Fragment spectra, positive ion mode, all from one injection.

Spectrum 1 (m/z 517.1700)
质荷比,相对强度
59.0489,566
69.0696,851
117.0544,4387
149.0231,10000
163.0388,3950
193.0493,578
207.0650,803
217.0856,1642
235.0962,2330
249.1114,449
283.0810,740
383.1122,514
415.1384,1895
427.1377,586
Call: The ion is C26H29O11+. Estimated probability 0.94. Observed at 17.1 min.
Peak assignments: m/z 59.0489 C3H7O+; m/z 69.0696 C5H9+; m/z 117.0544 C5H9O3+; m/z 149.0231 C8H5O3+; m/z 163.0388 C9H7O3+; m/z 193.0493 C10H9O4+; m/z 207.0650 C11H11O4+; m/z 217.0856 C13H13O3+; m/z 235.0962 C13H15O4+; m/z 249.1114 C14H17O4+; m/z 283.0810 C13H15O7+; m/z 383.1122 C21H19O7+ (loss of C5H10O4); m/z 415.1384 C22H23O8+ (loss of C4H6O3); m/z 427.1377 C23H23O8+ (loss of C3H6O3)

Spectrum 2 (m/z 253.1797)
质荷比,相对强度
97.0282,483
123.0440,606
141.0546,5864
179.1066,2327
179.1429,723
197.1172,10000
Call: The ion is C15H25O3+. Estimated probability 1.00. Observed at 17.1 min.
Peak assignments: m/z 97.0282 C5H5O2+ (loss of C10H20O); m/z 123.0440 C7H7O2+ (loss of C8H18O); m/z 141.0546 C7H9O3+ (loss of C8H16); m/z 179.1066 C11H15O2+ (loss of C4H10O); m/z 179.1429 C12H19O+ (loss of C3H6O2); m/z 197.1172 C11H17O3+ (loss of C4H8)

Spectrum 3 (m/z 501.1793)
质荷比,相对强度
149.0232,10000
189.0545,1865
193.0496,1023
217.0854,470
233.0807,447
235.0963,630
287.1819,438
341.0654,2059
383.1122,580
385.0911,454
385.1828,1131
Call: Not annotated. Observed at 17.1 min.

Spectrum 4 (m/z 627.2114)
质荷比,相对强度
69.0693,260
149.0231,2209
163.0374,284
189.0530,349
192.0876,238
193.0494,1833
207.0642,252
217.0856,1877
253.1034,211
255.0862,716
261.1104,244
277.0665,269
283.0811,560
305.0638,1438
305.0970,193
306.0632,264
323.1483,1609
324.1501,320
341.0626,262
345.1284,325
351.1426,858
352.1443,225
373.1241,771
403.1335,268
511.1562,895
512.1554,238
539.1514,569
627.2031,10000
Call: Not annotated. Observed at 17.1 min.

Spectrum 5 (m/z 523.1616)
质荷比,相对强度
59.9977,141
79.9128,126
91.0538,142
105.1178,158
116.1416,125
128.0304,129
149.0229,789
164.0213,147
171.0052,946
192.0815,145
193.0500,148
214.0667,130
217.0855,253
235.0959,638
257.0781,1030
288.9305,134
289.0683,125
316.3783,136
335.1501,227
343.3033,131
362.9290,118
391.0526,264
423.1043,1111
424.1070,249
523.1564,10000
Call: No annotation. Observed at 17.1 min.

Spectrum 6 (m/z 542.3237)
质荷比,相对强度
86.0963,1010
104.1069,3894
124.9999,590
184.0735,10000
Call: Fragments are those of a lysophosphatidylcholine. Mass fits LPC 20:5, C28H48NO7P, as [M+H]+. Double-bond position and branching are not determined. Observed at 17.2 min.
Peak assignments: m/z 86.0963 C5H12N+; m/z 104.1069 C5H14NO+; m/z 124.9999 C2H6O4P+; m/z 184.0735 C5H15NO4P+

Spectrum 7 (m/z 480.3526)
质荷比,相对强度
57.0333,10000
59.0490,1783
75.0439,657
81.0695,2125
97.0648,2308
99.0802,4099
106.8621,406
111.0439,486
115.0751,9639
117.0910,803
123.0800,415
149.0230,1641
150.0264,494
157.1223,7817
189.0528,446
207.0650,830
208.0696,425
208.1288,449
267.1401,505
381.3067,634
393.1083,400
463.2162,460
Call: Ion C24H50NO8+, likely [M+NH4]+ of C24H46O8; structure open. Estimated probability 0.95. Observed at 17.4 min.
Peak assignments: m/z 57.0333 C3H5O+; m/z 59.0490 C3H7O+; m/z 75.0439 C3H7O2+; m/z 81.0695 C6H9+; m/z 97.0648 C6H9O+; m/z 99.0802 C6H11O+; m/z 111.0439 C6H7O2+; m/z 115.0751 C6H11O2+; m/z 117.0910 C6H13O2+; m/z 123.0800 C8H11O+; m/z 149.0230 C8H5O3+; m/z 157.1223 C9H17O2+; m/z 207.0650 C11H11O4+

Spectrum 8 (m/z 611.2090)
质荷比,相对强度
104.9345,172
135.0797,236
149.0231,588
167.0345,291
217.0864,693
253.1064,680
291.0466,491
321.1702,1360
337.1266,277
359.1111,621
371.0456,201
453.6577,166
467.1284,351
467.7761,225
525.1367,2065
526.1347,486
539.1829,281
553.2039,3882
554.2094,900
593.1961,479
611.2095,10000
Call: Ion C30H36NaO12+, likely [M+Na]+ of C30H36O12; structure open. Estimated probability 0.92. Observed at 17.4 min.
Peak assignments: m/z 135.0797 C9H11O+; m/z 149.0231 C8H5O3+; m/z 167.0345 C8H7O4+; m/z 217.0864 C13H13O3+; m/z 253.1064 C13H17O5+; m/z 291.0466 C12H12NaO7+; m/z 321.1702 C18H25O5+; m/z 337.1266 C17H21O7+; m/z 359.1111 C19H19O7+; m/z 553.2039 C28H34NaO10+ (loss of C2H2O2); m/z 611.2095 precursor

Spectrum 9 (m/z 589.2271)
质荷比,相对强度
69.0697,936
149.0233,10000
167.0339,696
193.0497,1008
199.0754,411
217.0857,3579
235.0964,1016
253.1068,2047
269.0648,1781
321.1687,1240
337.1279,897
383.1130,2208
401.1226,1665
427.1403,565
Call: Tentative composition C30H37O12+. Estimated probability 0.81. Observed at 17.5 min.
Peak assignments: m/z 69.0697 C5H9+; m/z 149.0233 C8H5O3+; m/z 167.0339 C8H7O4+; m/z 193.0497 C10H9O4+; m/z 199.0754 C13H11O2+; m/z 217.0857 C13H13O3+; m/z 235.0964 C13H15O4+; m/z 253.1068 C13H17O5+; m/z 269.0648 C12H13O7+; m/z 321.1687 C18H25O5+; m/z 337.1279 C17H21O7+; m/z 383.1130 C21H19O7+; m/z 401.1226 C21H21O8+ (loss of C9H16O4)

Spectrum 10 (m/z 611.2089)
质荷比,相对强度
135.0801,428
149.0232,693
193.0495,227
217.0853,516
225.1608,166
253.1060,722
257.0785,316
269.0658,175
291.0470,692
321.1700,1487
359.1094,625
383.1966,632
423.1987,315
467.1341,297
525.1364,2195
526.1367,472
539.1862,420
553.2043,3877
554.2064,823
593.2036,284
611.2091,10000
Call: Ion C30H36NaO12+, likely [M+Na]+ of C30H36O12; structure open. Estimated probability 0.91. Observed at 17.5 min.
Peak assignments: m/z 135.0801 C9H11O+; m/z 149.0232 C8H5O3+; m/z 193.0495 C10H9O4+; m/z 217.0853 C13H13O3+; m/z 253.1060 C13H17O5+; m/z 257.0785 C13H14NaO4+; m/z 269.0658 C12H13O7+; m/z 291.0470 C12H12NaO7+; m/z 321.1700 C18H25O5+; m/z 359.1094 C17H20NaO7+; m/z 383.1966 C25H28NaO2+; m/z 467.1341 C25H23O9+ (loss of C5H13NaO3); m/z 525.1364 C25H26NaO11+ (loss of C5H10O); m/z 611.2091 precursor

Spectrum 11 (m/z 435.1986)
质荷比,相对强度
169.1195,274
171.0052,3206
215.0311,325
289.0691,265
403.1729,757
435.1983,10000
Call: Ion C21H32NaO8+, likely [M+Na]+ of C21H32O8; structure open. Likely class: Benzene and substituted derivatives. Estimated probability 0.98. Observed at 17.5 min.
Peak assignments: m/z 169.1195 C8H18NaO2+; m/z 215.0311 C10H8NaO4+; m/z 403.1729 C20H28NaO7+ (loss of CH4O); m/z 435.1983 precursor

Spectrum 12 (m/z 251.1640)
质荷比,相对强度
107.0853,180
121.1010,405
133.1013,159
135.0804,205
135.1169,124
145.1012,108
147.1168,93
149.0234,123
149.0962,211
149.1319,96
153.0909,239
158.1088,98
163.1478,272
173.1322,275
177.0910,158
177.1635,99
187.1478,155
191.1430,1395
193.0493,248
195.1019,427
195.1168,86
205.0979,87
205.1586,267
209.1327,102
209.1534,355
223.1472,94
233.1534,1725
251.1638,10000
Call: Ion C15H23O3+, likely [M+H]+ of C15H22O3; structure open. Estimated probability 0.94. Observed at 17.6 min.
Peak assignments: m/z 107.0853 C8H11+ (loss of C7H12O3); m/z 121.1010 C9H13+ (loss of C6H10O3); m/z 133.1013 C10H13+ (loss of C5H10O3); m/z 135.0804 C9H11O+ (loss of C6H12O2); m/z 135.1169 C10H15+ (loss of C5H8O3); m/z 145.1012 C11H13+ (loss of C4H10O3); m/z 147.1168 C11H15+ (loss of C4H8O3); m/z 149.0962 C10H13O+ (loss of C5H10O2); m/z 149.1319 C11H17+ (loss of C4H6O3); m/z 153.0909 C9H13O2+ (loss of C6H10O); m/z 163.1478 C12H19+ (loss of C3H4O3); m/z 173.1322 C13H17+ (loss of C2H6O3); m/z 177.0910 C11H13O2+ (loss of C4H10O); m/z 177.1635 C13H21+ (loss of C2H2O3); m/z 187.1478 C14H19+ (loss of CH2O2 + H2O); m/z 191.1430 C13H19O+ (loss of C2H4O2); m/z 195.1019 C11H15O3+ (loss of C4H8); m/z 205.1586 C14H21O+ (loss of CH2O2); m/z 209.1534 C13H21O2+ (loss of C2H2O); m/z 233.1534 C15H21O2+ (loss of H2O); m/z 251.1638 precursor

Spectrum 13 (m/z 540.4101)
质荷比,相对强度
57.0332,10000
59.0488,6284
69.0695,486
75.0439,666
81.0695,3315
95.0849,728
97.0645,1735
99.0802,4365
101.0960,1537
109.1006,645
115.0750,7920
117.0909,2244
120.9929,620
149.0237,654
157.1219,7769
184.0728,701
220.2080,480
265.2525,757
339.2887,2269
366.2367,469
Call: Ion C27H58NO9+, likely [M+NH4]+ of C27H54O9; structure open. Likely class: Organooxygen compounds. Estimated probability 0.90. Observed at 17.6 min.
Chance of each structure for C27H54O9 [M+NH4]+: C=CCOCC(C)OCC(C)OCC(C)OCC(C)OCC(C)OCC(C)OCC(C)OCC(C)O (in silico): 0.19; C=CCOC(C)COC(C)COC(C)COC(C)COC(C)COC(C)COC(C)COC(C)CO (in silico): 0.03; none of these: 0.78
Peak assignments: m/z 57.0332 C3H5O+; m/z 59.0488 C3H7O+; m/z 69.0695 C5H9+; m/z 75.0439 C3H7O2+; m/z 81.0695 C6H9+; m/z 95.0849 C7H11+; m/z 97.0645 C6H9O+; m/z 99.0802 C6H11O+; m/z 101.0960 C6H13O+; m/z 109.1006 C8H13+; m/z 115.0750 C6H11O2+; m/z 117.0909 C6H13O2+; m/z 149.0237 C8H5O3+; m/z 157.1219 C9H17O2+; m/z 265.2525 C18H33O+

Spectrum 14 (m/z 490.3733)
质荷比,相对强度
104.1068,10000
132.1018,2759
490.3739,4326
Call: The ion is C26H52NO7+. Estimated probability 0.99. Observed at 17.7 min.
Peak assignments: m/z 104.1068 C5H14NO+; m/z 132.1018 C6H14NO2+; m/z 490.3739 precursor

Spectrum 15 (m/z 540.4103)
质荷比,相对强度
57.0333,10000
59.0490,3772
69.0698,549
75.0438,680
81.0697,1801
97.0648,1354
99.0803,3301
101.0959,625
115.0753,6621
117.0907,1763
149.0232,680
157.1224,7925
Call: Ion C27H58NO9+, likely [M+NH4]+ of C27H54O9; structure open. Likely class: Organooxygen compounds. Estimated probability 0.90. Observed at 17.8 min.
Chance of each structure for C27H54O9 [M+NH4]+: C=CCOCC(C)OCC(C)OCC(C)OCC(C)OCC(C)OCC(C)OCC(C)OCC(C)O (in silico): 0.19; C=CCOC(C)COC(C)COC(C)COC(C)COC(C)COC(C)COC(C)COC(C)CO (in silico): 0.03; none of these: 0.78
Peak assignments: m/z 57.0333 C3H5O+; m/z 59.0490 C3H7O+; m/z 69.0698 C5H9+; m/z 75.0438 C3H7O2+; m/z 81.0697 C6H9+; m/z 97.0648 C6H9O+; m/z 99.0803 C6H11O+; m/z 101.0959 C6H13O+; m/z 115.0753 C6H11O2+; m/z 117.0907 C6H13O2+; m/z 149.0232 C8H5O3+; m/z 157.1224 C9H17O2+

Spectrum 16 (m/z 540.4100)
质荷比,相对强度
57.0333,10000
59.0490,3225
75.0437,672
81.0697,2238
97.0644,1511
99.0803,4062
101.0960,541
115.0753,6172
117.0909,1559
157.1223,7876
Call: Ion C27H58NO9+, likely [M+NH4]+ of C27H54O9; structure open. Likely class: Organooxygen compounds. Estimated probability 0.90. Observed at 17.8 min.
Chance of each structure for C27H54O9 [M+NH4]+: C=CCOCC(C)OCC(C)OCC(C)OCC(C)OCC(C)OCC(C)OCC(C)OCC(C)O (in silico): 0.19; C=CCOC(C)COC(C)COC(C)COC(C)COC(C)COC(C)COC(C)COC(C)CO (in silico): 0.03; none of these: 0.78
Peak assignments: m/z 57.0333 C3H5O+; m/z 59.0490 C3H7O+; m/z 75.0437 C3H7O2+; m/z 81.0697 C6H9+; m/z 97.0644 C6H9O+; m/z 99.0803 C6H11O+; m/z 101.0960 C6H13O+; m/z 115.0753 C6H11O2+; m/z 117.0909 C6H13O2+; m/z 157.1223 C9H17O2+

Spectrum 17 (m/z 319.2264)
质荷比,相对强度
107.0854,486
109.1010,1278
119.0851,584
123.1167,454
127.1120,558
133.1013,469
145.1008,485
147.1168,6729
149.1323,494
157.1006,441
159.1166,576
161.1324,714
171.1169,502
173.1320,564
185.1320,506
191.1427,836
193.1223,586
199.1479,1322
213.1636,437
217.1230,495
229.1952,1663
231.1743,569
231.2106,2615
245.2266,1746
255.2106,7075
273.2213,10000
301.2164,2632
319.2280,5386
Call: Ion C20H31O3+, likely [M+H]+ of C20H30O3; structure open. Likely class: Prenol lipids. Estimated probability 0.90. Observed at 18.2 min.
Peak assignments: m/z 107.0854 C8H11+; m/z 109.1010 C8H13+; m/z 119.0851 C9H11+; m/z 123.1167 C9H15+ (loss of C11H16O3); m/z 127.1120 C8H15O+ (loss of C12H16O2); m/z 133.1013 C10H13+ (loss of C10H18O3); m/z 145.1008 C11H13+ (loss of C9H18O3); m/z 147.1168 C11H15+ (loss of C9H16O3); m/z 149.1323 C11H17+ (loss of C9H14O3); m/z 157.1006 C12H13+ (loss of C8H18O3); m/z 159.1166 C12H15+ (loss of C8H16O3); m/z 161.1324 C12H17+ (loss of C8H14O3); m/z 171.1169 C13H15+ (loss of C7H16O3); m/z 173.1320 C13H17+ (loss of C7H14O3); m/z 185.1320 C14H17+ (loss of C6H14O3); m/z 191.1427 C13H19O+ (loss of C7H12O2); m/z 193.1223 C12H17O2+ (loss of C8H14O); m/z 199.1479 C15H19+ (loss of C5H12O3); m/z 213.1636 C16H21+ (loss of C4H10O3); m/z 229.1952 C17H25+ (loss of C3H6O3); m/z 231.1743 C16H23O+ (loss of C4H8O2); m/z 231.2106 C17H27+ (loss of C3H4O3); m/z 245.2266 C18H29+ (loss of C2H2O3); m/z 255.2106 C19H27+ (loss of CH2O2 + H2O); m/z 273.2213 C19H29O+ (loss of CH2O2); m/z 301.2164 C20H29O2+ (loss of H2O); m/z 319.2280 precursor

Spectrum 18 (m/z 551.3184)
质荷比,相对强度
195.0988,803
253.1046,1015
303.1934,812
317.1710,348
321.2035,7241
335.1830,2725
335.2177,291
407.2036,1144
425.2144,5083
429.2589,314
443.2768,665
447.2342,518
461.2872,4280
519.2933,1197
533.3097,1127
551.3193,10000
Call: Ion C28H48NaO9+, likely [M+Na]+ of C28H48O9; structure open. Estimated probability 0.99. Observed at 18.2 min.
Peak assignments: m/z 195.0988 C9H16NaO3+; m/z 253.1046 C11H18NaO5+; m/z 303.1934 C17H28NaO3+; m/z 317.1710 C17H26NaO4+; m/z 321.2035 C17H30NaO4+; m/z 335.1830 C17H28NaO5+; m/z 335.2177 C18H32NaO4+; m/z 407.2036 C20H32NaO7+ (loss of C8H16O2); m/z 425.2144 C20H34NaO8+ (loss of C8H14O); m/z 443.2768 C25H40NaO5+ (loss of C3H8O4); m/z 447.2342 C23H36NaO7+ (loss of C5H12O2); m/z 461.2872 C25H42NaO6+ (loss of C3H6O3); m/z 519.2933 C27H44NaO8+ (loss of CH4O); m/z 551.3193 precursor

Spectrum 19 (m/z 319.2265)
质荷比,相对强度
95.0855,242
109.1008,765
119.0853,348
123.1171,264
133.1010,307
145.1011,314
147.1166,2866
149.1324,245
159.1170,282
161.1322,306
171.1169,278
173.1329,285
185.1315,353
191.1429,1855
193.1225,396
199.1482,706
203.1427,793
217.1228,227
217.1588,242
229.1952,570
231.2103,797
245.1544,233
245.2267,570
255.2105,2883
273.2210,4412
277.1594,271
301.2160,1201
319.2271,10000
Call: Ion C20H31O3+, likely [M+H]+ of C20H30O3; structure open. Estimated probability 0.74. Observed at 18.2 min.
Chance of each structure for C20H30O3 [M+H]+: Isosteviol, CC12CCC3C(CCC4C(C)(C(=O)O)CCCC34C)(CC1=O)C2: 0.19; CC12CCC3C(CCC4C(C)(C(=O)O)CCCC43C)(C1)C(=O)C2: 0.08; Steviol, C=C1CC23CCC4C(C)(C(=O)O)CCCC4(C)C2CCC1(O)C3: 0.05; none of these: 0.68
Peak assignments: m/z 95.0855 C7H11+; m/z 109.1008 C8H13+; m/z 119.0853 C9H11+; m/z 123.1171 C9H15+ (loss of C11H16O3); m/z 133.1010 C10H13+ (loss of C10H18O3); m/z 145.1011 C11H13+ (loss of C9H18O3); m/z 147.1166 C11H15+ (loss of C9H16O3); m/z 149.1324 C11H17+ (loss of C9H14O3); m/z 159.1170 C12H15+ (loss of C8H16O3); m/z 161.1322 C12H17+ (loss of C8H14O3); m/z 171.1169 C13H15+ (loss of C7H16O3); m/z 173.1329 C13H17+ (loss of C7H14O3); m/z 185.1315 C14H17+ (loss of C6H14O3); m/z 191.1429 C13H19O+ (loss of C7H12O2); m/z 193.1225 C12H17O2+ (loss of C8H14O); m/z 199.1482 C15H19+ (loss of C5H12O3); m/z 203.1427 C14H19O+ (loss of C6H12O2); m/z 217.1228 C14H17O2+ (loss of C6H14O); m/z 217.1588 C15H21O+ (loss of C5H10O2); m/z 229.1952 C17H25+ (loss of C3H6O3); m/z 231.2103 C17H27+ (loss of C3H4O3); m/z 245.2267 C18H29+ (loss of C2H2O3); m/z 255.2105 C19H27+ (loss of CH2O2 + H2O); m/z 273.2210 C19H29O+ (loss of CH2O2); m/z 301.2160 C20H29O2+ (loss of H2O); m/z 319.2271 precursor

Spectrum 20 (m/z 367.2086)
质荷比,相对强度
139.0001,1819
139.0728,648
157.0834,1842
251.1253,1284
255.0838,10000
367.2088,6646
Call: Ion C18H32NaO6+, likely [M+Na]+ of C18H32O6; structure open. Likely class: Fatty Acyls. Estimated probability 1.00. Observed at 18.3 min.
Peak assignments: m/z 139.0001 C4H4NaO4+; m/z 139.0728 C6H12NaO2+; m/z 157.0834 C6H14NaO3+; m/z 251.1253 C12H20NaO4+ (loss of C6H12O2); m/z 255.0838 C10H16NaO6+ (loss of C8H16); m/z 367.2088 precursor

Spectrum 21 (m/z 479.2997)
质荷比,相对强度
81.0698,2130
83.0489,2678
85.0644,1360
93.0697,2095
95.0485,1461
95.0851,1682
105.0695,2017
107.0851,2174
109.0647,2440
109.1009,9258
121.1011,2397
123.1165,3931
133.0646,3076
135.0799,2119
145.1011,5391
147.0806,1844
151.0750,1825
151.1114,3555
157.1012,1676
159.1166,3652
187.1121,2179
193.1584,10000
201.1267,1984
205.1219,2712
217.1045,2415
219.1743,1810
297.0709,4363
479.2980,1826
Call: The ion is C27H43O7+. Estimated probability 1.00. Observed at 18.4 min.
Peak assignments: m/z 81.0698 C6H9+; m/z 83.0489 C5H7O+; m/z 85.0644 C5H9O+; m/z 93.0697 C7H9+; m/z 95.0485 C6H7O+; m/z 95.0851 C7H11+; m/z 105.0695 C8H9+; m/z 107.0851 C8H11+; m/z 109.0647 C7H9O+; m/z 109.1009 C8H13+; m/z 121.1011 C9H13+; m/z 123.1165 C9H15+; m/z 133.0646 C9H9O+; m/z 135.0799 C9H11O+; m/z 145.1011 C11H13+; m/z 147.0806 C10H11O+; m/z 151.0750 C9H11O2+; m/z 151.1114 C10H15O+; m/z 157.1012 C12H13+; m/z 159.1166 C12H15+; m/z 187.1121 C13H15O+; m/z 193.1584 C13H21O+; m/z 201.1267 C14H17O+; m/z 205.1219 C13H17O2+; m/z 219.1743 C15H23O+; m/z 479.2980 precursor

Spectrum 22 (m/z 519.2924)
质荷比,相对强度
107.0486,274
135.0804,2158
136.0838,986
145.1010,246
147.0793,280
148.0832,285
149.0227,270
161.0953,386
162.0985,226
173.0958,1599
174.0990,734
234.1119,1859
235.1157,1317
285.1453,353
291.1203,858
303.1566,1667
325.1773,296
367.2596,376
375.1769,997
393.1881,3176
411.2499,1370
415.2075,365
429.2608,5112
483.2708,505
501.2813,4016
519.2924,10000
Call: Ion C27H44NaO8+, likely [M+Na]+ of C27H44O8; structure open. Estimated probability 0.96. Observed at 18.4 min.
Peak assignments: m/z 107.0486 C7H7O+; m/z 135.0804 C9H11O+; m/z 145.1010 C11H13+; m/z 147.0793 C10H11O+; m/z 149.0227 C8H5O3+; m/z 161.0953 C11H13O+; m/z 173.0958 C12H13O+; m/z 285.1453 C16H22NaO3+; m/z 291.1203 C14H20NaO5+; m/z 303.1566 C16H24NaO4+; m/z 325.1773 C19H26NaO3+ (loss of C8H18O5); m/z 367.2596 C23H36NaO2+ (loss of C4H8O6); m/z 375.1769 C19H28NaO6+ (loss of C8H16O2); m/z 393.1881 C19H30NaO7+ (loss of C8H14O); m/z 411.2499 C24H36NaO4+ (loss of C3H8O4); m/z 415.2075 C22H32NaO6+ (loss of C5H12O2); m/z 429.2608 C24H38NaO5+ (loss of C3H6O3); m/z 501.2813 C27H42NaO7+ (loss of H2O); m/z 519.2924 precursor

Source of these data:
Source given for the study: environmental samples
Acquired on: Q Exactive
Preparation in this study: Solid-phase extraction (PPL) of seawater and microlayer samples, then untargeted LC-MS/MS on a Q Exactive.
Material: dissolved organic matter
Extract: solid-phase extraction (PPL)
Setting: seaspray mesocosm
Dataset: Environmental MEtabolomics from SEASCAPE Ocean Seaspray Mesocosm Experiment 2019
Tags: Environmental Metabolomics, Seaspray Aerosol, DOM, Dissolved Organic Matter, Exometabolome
